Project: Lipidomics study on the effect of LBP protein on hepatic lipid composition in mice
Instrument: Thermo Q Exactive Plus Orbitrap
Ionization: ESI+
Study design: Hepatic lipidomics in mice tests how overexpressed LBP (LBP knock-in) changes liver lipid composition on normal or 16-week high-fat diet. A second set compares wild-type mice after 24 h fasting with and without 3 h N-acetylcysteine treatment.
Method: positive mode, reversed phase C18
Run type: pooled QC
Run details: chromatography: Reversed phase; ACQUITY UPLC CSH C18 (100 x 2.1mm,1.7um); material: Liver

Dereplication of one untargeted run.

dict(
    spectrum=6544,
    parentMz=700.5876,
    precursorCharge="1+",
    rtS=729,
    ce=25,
    peak_list=[(81.070, 7, "C6H9+"), (85.102, 5, "C6H13+"), (95.086, 9, "C7H11+"), (109.101, 6, "C8H13+"), (119.085, 4, "C9H11+"), (227.179, 5, "C17H23+"), (293.226, 8, "C22H29+"), (311.237, 8, "C22H31O+"), (355.320, 100, "C22H43O3+"), (385.273, 15, "C25H37O3+")]
)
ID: [M+NH4]+ of DG 19:0_22:6, C44H74O5 (rule-based lipid annotation). Double-bond positions are not determined.

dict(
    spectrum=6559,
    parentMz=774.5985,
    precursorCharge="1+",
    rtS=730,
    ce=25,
    peak_list=[(81.070, 4, "C6H9+"), (83.086, 4), (85.102, 3), (95.086, 6, "C7H11+"), (97.101, 4, "C7H13+"), (109.101, 4), (123.117, 2), (184.073, 7, "C5H15NO4P+"), (293.283, 5, "C20H37O+"), (633.580, 100, "C41H77O4+ (C2H8NO4P lost)")]
)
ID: The ion is C43H85NO8P+. Likely class: Glycerophospholipids. Confidence 1.00.

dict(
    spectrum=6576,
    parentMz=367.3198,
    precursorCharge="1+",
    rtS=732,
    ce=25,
    peak_list=[(81.070, 10, "C6H9+"), (83.086, 13, "C6H11+"), (95.086, 12, "C7H11+"), (97.101, 11, "C7H13+"), (109.101, 8, "C8H13+"), (111.117, 5, "C8H15+"), (121.101, 6, "C9H13+"), (135.117, 6, "C10H15+"), (293.283, 5), (367.319, 100, "C23H43O3+ (precursor)")]
)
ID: The ion is C23H43O3+. Likely class: Glycerolipids. Possibly formed in the source. Confidence 1.00.

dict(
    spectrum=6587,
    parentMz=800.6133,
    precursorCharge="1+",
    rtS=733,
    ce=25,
    peak_list=[(81.070, 4, "C6H9+"), (83.086, 4, "C6H11+"), (95.086, 5, "C7H11+"), (97.101, 4), (109.101, 4, "C8H13+"), (184.073, 29, "C5H15NO4P+"), (264.268, 5), (265.252, 3), (321.314, 5), (659.596, 100, "C43H79O4+ (C2H8NO4P lost)")]
)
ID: The ion is C45H87NO8P+. Likely class: Glycerophospholipids. Confidence 1.00.

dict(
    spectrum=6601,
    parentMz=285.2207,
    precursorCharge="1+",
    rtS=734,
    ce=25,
    peak_list=[(79.055, 4), (81.070, 4), (93.070, 69, "C7H9+ (C13H20O lost)"), (109.101, 3), (121.101, 100, "C9H13+ (C11H16O lost)"), (145.101, 6, "C11H13+ (C9H16O lost)"), (191.143, 3), (193.159, 4), (199.147, 4), (285.220, 88, "C20H29O+ (precursor)")]
)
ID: The ion is C20H29O+. Likely class: Prenol lipids. Confidence 0.99.

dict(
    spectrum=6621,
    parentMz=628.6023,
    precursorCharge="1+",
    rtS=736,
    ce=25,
    peak_list=[(250.252, 10, "C17H32N+"), (252.268, 5, "C17H34N+"), (262.252, 100, "C18H32N+"), (264.268, 60), (280.263, 15, "C18H34NO+"), (282.278, 10), (598.591, 2), (610.591, 6, "C42H76NO+ (H2O lost)"), (628.603, 15, "C42H78NO2+ (precursor)")]
)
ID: The ion is C42H78NO2+. Likely class: Sphingolipids. Confidence 0.99.

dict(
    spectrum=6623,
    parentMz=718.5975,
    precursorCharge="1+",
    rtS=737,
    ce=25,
    peak_list=[(81.070, 8, "C6H9+"), (85.065, 7, "C5H9O+"), (95.086, 8, "C7H11+"), (109.101, 5, "C8H13+"), (123.117, 4), (245.226, 3), (263.237, 8, "C18H31O+"), (421.330, 100, "C26H45O4+"), (577.514, 3), (599.503, 40, "C39H67O4+ (C5H13NO2 lost)")]
)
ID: Likely formula C44H76O6 ([M+NH4]+, ion C44H80NO6+). Likely class: Glycerolipids. Confidence 0.98.

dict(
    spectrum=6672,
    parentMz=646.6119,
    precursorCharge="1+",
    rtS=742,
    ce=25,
    peak_list=[(250.252, 4), (252.267, 8), (262.252, 42), (264.268, 100), (280.263, 6, "C18H34NO+"), (282.278, 16), (610.589, 6), (628.600, 17)]
)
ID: Cer 42:3;O2, C42H79NO3, [M+H]+; ceramide by its class-specific fragments.

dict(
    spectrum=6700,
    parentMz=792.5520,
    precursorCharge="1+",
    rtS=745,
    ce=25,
    peak_list=[(95.086, 5, "C7H11+"), (184.073, 36, "C5H15NO4P+"), (185.076, 12), (186.077, 8), (252.268, 7, "C17H34N+"), (264.268, 100, "C18H34N+"), (282.278, 8, "C18H36NO+"), (612.607, 9, "C42H78NO+ (C3HO7P lost)"), (614.623, 6), (651.534, 51)]
)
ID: The ion is C45H79NO8P+. Likely class: Glycerophospholipids. Confidence 1.00.

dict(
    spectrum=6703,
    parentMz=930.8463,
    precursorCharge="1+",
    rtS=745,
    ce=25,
    peak_list=[(81.070, 47, "C6H9+"), (88.112, 49, "C5H14N+"), (95.086, 61, "C7H11+"), (102.128, 47, "C6H16N+"), (184.073, 100, "C9H12O4+•"), (293.209, 44), (601.514, 32), (603.535, 51, "C39H71O4+"), (615.492, 36), (631.565, 35, "C41H75O4+")]
)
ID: Formula only (level 4): ion C59H112NO6+; adduct uncertain.

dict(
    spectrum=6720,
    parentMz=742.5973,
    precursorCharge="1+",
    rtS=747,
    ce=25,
    peak_list=[(81.070, 9, "C6H9+"), (85.065, 13, "C5H9O+"), (91.054, 6, "C7H7+"), (95.086, 12, "C7H11+"), (109.101, 8, "C8H13+"), (293.226, 6, "C22H29+"), (397.330, 100, "C24H45O4+"), (469.330, 26), (601.518, 14, "C39H69O4+ (C7H11NO2 lost)"), (623.503, 20, "C41H67O4+ (C5H13NO2 lost)")]
)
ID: Likely formula C46H76O6 ([M+NH4]+, ion C46H80NO6+). Likely class: Glycerolipids. Confidence 0.96.

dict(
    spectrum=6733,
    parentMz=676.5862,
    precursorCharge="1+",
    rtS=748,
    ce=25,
    peak_list=[(81.070, 6, "C6H9+"), (95.086, 8, "C7H11+"), (105.070, 5, "C8H9+"), (119.086, 6, "C9H11+"), (133.101, 6, "C10H13+"), (203.179, 16, "C15H23+"), (269.226, 15, "C20H29+"), (287.236, 14), (355.320, 100, "C22H43O3+"), (361.273, 14)]
)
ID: Lipid: DG 19:0_20:4 (C42H74O5, [M+NH4]+). Double-bond positions are not determined.

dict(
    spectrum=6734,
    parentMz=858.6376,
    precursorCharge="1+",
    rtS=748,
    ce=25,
    peak_list=[(81.070, 11, "C6H9+"), (91.055, 8, "C7H7+"), (93.070, 8, "C7H9+"), (95.086, 10, "C7H11+"), (184.073, 24, "C5H15NO4P+"), (376.393, 9), (385.273, 100), (474.370, 34, "C26H53NO4P+"), (561.451, 13), (599.503, 9, "C39H67O4+")]
)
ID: The ion is C51H89NO7P+. Likely class: Glycerophospholipids. Confidence 0.98.

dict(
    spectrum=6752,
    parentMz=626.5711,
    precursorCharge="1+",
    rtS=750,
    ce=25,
    peak_list=[(81.070, 9, "C6H9+"), (83.086, 8, "C6H11+"), (95.086, 14, "C7H11+"), (97.102, 8, "C7H13+"), (109.102, 8, "C8H13+"), (313.273, 28, "C19H37O3+"), (327.289, 100, "C20H39O3+"), (339.289, 99, "C21H39O3+"), (353.304, 29, "C22H41O3+"), (591.534, 99, "C38H71O4+ (H2O + NH3 lost)")]
)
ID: Head-group and chain ions give diacylglycerol: DG 17:0_18:1, C38H72O5, [M+NH4]+. Double-bond positions are not determined.

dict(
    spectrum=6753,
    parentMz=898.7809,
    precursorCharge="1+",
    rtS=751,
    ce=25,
    peak_list=[(81.070, 18, "C6H9+"), (95.086, 19, "C7H11+"), (109.102, 11, "C8H13+"), (121.102, 9, "C9H13+"), (123.117, 7, "C9H15+"), (135.117, 8, "C10H15+"), (263.237, 10, "C18H31O+"), (577.515, 8), (599.503, 55, "C39H67O4+"), (601.518, 100, "C39H69O4+")]
)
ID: Likely formula C57H100O6 ([M+NH4]+, ion C57H104NO6+). Likely class: Glycerolipids. Confidence 0.97.

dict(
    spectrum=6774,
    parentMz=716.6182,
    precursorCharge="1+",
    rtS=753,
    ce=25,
    peak_list=[(81.070, 18, "C6H9+"), (95.086, 22, "C7H11+"), (109.101, 11, "C8H13+"), (121.101, 15, "C9H13+"), (135.116, 13, "C10H15+"), (339.288, 100), (343.299, 29), (417.335, 55, "C27H45O3+"), (575.500, 26), (681.581, 23, "C45H77O4+ (H2O + NH3 lost)")]
)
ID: diacylglycerol; DG 18:1_24:4; C45H78O5; [M+NH4]+. Chain lengths come from the fragments; sn-positions and double-bond positions are open.

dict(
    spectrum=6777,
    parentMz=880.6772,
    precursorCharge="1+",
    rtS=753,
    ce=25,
    peak_list=[(86.097, 5, "C5H12N+"), (125.000, 2), (184.073, 100, "C5H15NO4P+"), (185.076, 2), (880.686, 8, "C51H95NO8P+ (precursor)")]
)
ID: The ion is C51H95NO8P+. Likely class: Glycerophospholipids. Confidence 1.00.

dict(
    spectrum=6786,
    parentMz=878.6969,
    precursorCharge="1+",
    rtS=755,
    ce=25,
    peak_list=[(86.097, 4), (184.073, 100, "C5H15NO4P+"), (577.516, 9), (579.532, 9), (605.549, 6), (878.703, 8, "C52H97NO7P+ (precursor)")]
)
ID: Lipid: PC O-44:5 (C52H96NO7P, [M+H]+). Sum composition; the individual chains are not resolved.

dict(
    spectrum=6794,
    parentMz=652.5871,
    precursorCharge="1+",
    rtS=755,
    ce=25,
    peak_list=[(81.070, 8, "C6H9+"), (83.086, 8, "C6H11+"), (95.086, 11, "C7H11+"), (97.101, 7, "C7H13+"), (135.116, 7, "C10H15+"), (337.272, 21), (339.288, 100), (353.304, 92), (355.320, 24, "C22H43O3+"), (617.549, 81, "C40H73O4+ (H2O + NH3 lost)")]
)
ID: diacylglycerol; DG 18:1_19:1; C40H74O5; [M+NH4]+.

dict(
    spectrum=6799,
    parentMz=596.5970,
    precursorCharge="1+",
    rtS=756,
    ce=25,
    peak_list=[(81.070, 2), (266.283, 10), (284.294, 23, "C18H38NO+"), (294.315, 5, "C20H40N+"), (302.305, 5, "C18H40NO2+"), (312.325, 20, "C20H42NO+"), (330.335, 3), (560.575, 5, "C38H74NO+ (2 H2O lost)"), (578.586, 100, "C38H76NO2+ (H2O lost)"), (596.597, 13, "C38H78NO3+ (precursor)")]
)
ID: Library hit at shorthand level: Cer 38:0;O2 | C38H77NO3 | [M+H]+. Sum composition; the individual chains are not resolved. Belongs to ceramide.

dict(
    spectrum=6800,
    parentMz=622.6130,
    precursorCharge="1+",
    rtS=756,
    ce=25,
    peak_list=[(95.086, 3), (97.101, 2), (264.267, 2), (266.284, 14, "C18H36N+"), (284.294, 26, "C18H38NO+"), (302.305, 7, "C18H40NO2+"), (338.340, 3), (586.592, 6, "C40H76NO+ (2 H2O lost)"), (604.602, 100, "C40H78NO2+ (H2O lost)"), (622.617, 9, "C40H80NO3+ (precursor)")]
)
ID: Likely formula C40H79NO3 ([M+H]+, ion C40H80NO3+). Likely class: Sphingolipids. Confidence 0.98.

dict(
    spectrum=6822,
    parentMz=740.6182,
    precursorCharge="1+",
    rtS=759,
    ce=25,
    peak_list=[(81.070, 16, "C6H9+"), (83.086, 11, "C6H11+"), (95.086, 17, "C7H11+"), (109.101, 20, "C8H13+"), (313.273, 13), (385.272, 19), (395.351, 100, "C25H47O3+"), (467.372, 76, "C28H51O5+"), (551.503, 28, "C35H67O4+ (C12H15NO lost)"), (599.503, 26, "C39H67O4+ (C8H15NO lost)")]
)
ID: Lipid: DG 22:1_22:6 (C47H78O5, [M+NH4]+).

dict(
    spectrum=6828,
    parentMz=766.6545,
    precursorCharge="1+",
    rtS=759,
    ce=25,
    peak_list=[(81.070, 8, "C6H9+"), (95.086, 11, "C7H11+"), (102.128, 17), (109.101, 28, "C8H13+"), (173.117, 17, "C9H17O3+"), (264.268, 15, "C18H34N+"), (467.372, 100, "C28H51O5+"), (493.388, 97, "C30H53O5+"), (577.518, 70, "C37H69O4+ (C9H19NO3 lost)"), (625.513, 22)]
)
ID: The ion is C46H88NO7+. Likely class: Glycerolipids. Confidence 1.00.

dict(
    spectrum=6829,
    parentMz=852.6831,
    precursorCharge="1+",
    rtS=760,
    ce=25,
    peak_list=[(86.097, 4, "C5H12N+"), (125.000, 2), (184.073, 100, "C5H15NO4P+"), (852.684, 7, "C50H95NO7P+ (precursor)")]
)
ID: Lipid: PC O-42:4 (C50H94NO7P, [M+H]+). Only the total of carbons and double bonds is known.

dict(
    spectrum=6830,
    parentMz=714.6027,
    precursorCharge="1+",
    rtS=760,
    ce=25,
    peak_list=[(81.070, 8, "C6H9+"), (85.102, 6, "C6H13+"), (95.086, 10, "C7H11+"), (109.101, 6, "C8H13+"), (227.179, 5, "C17H23+"), (293.225, 8), (311.236, 7, "C22H31O+"), (369.335, 100), (385.272, 16), (679.566, 5, "C45H75O4+ (H2O + NH3 lost)")]
)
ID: Lipid: DG 20:0_22:6 (C45H76O5, [M+NH4]+).

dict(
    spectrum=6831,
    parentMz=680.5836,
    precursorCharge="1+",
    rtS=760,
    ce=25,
    peak_list=[(81.070, 11, "C6H9+"), (95.086, 12, "C7H11+"), (263.236, 10), (381.299, 14), (383.315, 70), (407.315, 100, "C25H43O4+"), (495.265, 11), (551.327, 14), (575.502, 60, "C37H67O4+ (C4H11NO2 lost)"), (607.392, 11)]
)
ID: Likely formula C41H74O6 ([M+NH4]+, ion C41H78NO6+). Likely class: Glycerolipids. Confidence 0.95.

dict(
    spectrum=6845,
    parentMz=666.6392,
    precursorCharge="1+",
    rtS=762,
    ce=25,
    peak_list=[(252.268, 8), (264.268, 62, "C18H34N+"), (265.252, 7), (282.278, 42), (300.289, 27, "C18H38NO2+"), (318.300, 12, "C18H40NO3+"), (349.346, 4), (630.618, 15, "C42H80NO2+ (2 H2O lost)"), (648.628, 100, "C42H82NO3+ (H2O lost)"), (666.638, 14, "C42H84NO4+ (precursor)")]
)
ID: The ion is C42H84NO4+. Likely class: Sphingolipids. Confidence 1.00.

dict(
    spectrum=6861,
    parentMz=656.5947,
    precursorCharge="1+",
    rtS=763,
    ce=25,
    peak_list=[(164.141, 1, "C9H19NNa+"), (164.158, 1), (656.594, 100, "C41H79NNaO3+ (precursor)")]
)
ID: [M+Na]+ of Cer 41:2;O2, C41H79NO3. Another ion of the same compound would help confirm this. Confidence 0.92.

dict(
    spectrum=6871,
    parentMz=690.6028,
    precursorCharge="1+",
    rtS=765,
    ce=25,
    peak_list=[(81.070, 12, "C6H9+"), (95.086, 14, "C7H11+"), (133.101, 8, "C10H13+"), (203.179, 10, "C15H23+"), (217.195, 9, "C16H25+"), (297.257, 14, "C22H33+"), (315.267, 27), (341.304, 100), (389.304, 56), (655.566, 16, "C43H75O4+ (H2O + NH3 lost)")]
)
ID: Lipid: DG 18:0_22:4 (C43H76O5, [M+NH4]+). Double-bond positions are not determined.

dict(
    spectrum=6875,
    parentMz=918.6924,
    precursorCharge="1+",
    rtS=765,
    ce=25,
    peak_list=[(86.097, 4, "C5H12N+"), (184.073, 100, "C5H15NO4P+"), (918.693, 8, "C54H97NO8P+ (precursor)")]
)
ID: Likely formula C54H96NO8P ([M+H]+, ion C54H97NO8P+). Likely class: Glycerophospholipids. Confidence 1.00.

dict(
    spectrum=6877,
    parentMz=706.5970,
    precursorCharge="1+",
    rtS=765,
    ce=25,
    peak_list=[(81.070, 14, "C6H9+"), (95.086, 14, "C7H11+"), (109.101, 9, "C8H13+"), (121.101, 8, "C9H13+"), (135.116, 7, "C10H15+"), (263.236, 12), (265.252, 7), (407.314, 100), (409.330, 94, "C25H45O4+"), (601.518, 67, "C39H69O4+ (C4H11NO2 lost)")]
)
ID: Lipid: TG 40:3 (C43H76O6, [M+NH4]+).

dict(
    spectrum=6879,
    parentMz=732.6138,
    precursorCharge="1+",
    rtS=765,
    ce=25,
    peak_list=[(81.070, 13, "C6H9+"), (95.086, 14, "C7H11+"), (99.081, 12, "C6H11O+"), (184.073, 26), (313.273, 36), (341.304, 17, "C21H41O3+"), (435.346, 100, "C27H47O4+"), (463.378, 18, "C29H51O4+"), (571.470, 16), (599.503, 35, "C39H67O4+ (C6H15NO2 lost)")]
)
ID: Level 3: TG 42:4 | C45H78O6 | [M+NH4]+.

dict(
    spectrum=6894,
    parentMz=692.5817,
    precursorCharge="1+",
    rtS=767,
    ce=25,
    peak_list=[(81.070, 7, "C6H9+"), (83.050, 42, "C5H7O+"), (95.086, 9, "C7H11+"), (109.101, 6, "C8H13+"), (123.117, 4, "C9H15+"), (239.236, 4), (263.236, 6, "C18H31O+"), (395.315, 65, "C24H43O4+"), (419.314, 77, "C26H43O4+"), (575.502, 100, "C37H67O4+ (C5H11NO2 lost)")]
)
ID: C42H78NO6+ fits the precursor and fragments; [M+NH4]+ of C42H74O6. Structure not assigned.

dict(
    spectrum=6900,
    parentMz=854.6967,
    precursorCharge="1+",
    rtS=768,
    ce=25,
    peak_list=[(86.097, 4), (184.073, 100, "C5H15NO4P+"), (493.389, 2), (854.705, 8, "C50H97NO7P+ (precursor)")]
)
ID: Lipid: PC O-42:3 (C50H96NO7P, [M+H]+).

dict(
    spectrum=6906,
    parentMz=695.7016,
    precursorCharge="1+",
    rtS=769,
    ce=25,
    peak_list=[(88.112, 100, "C5H14N+"), (250.253, 4), (264.268, 3), (590.588, 2)]
)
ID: C44H91N2O3+ fits the precursor and fragments; [M+H]+ of C44H90N2O3. Structure not assigned.

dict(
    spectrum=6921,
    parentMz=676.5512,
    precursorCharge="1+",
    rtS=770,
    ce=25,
    peak_list=[(85.102, 4), (193.013, 6, "C9H5O5+"), (333.169, 100, "C19H25O5+"), (351.179, 3), (374.196, 5), (393.224, 7)]
)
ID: Likely formula C41H70O6 ([M+NH4]+, ion C41H74NO6+). Likely class: Benzene and substituted derivatives. Confidence 0.93.

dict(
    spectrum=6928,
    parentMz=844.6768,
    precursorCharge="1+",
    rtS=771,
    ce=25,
    peak_list=[(86.097, 4), (184.073, 100, "C5H15NO4P+"), (844.677, 6, "C48H95NO8P+ (precursor)")]
)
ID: Likely formula C48H94NO8P ([M+H]+, ion C48H95NO8P+). Likely class: Glycerophospholipids. Confidence 1.00.

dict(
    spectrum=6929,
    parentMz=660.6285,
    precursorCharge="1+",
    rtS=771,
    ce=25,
    peak_list=[(250.252, 12, "C17H32N+"), (252.268, 6), (262.252, 100), (264.268, 67, "C18H34N+"), (278.283, 16), (280.263, 15, "C18H34NO+"), (282.278, 10, "C18H36NO+"), (339.288, 6), (624.605, 7), (642.618, 21, "C43H80NO2+ (H2O lost)")]
)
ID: [M+H]+ of Cer 43:3;O2, C43H81NO3 (rule-based lipid annotation). Sum composition; the individual chains are not resolved.
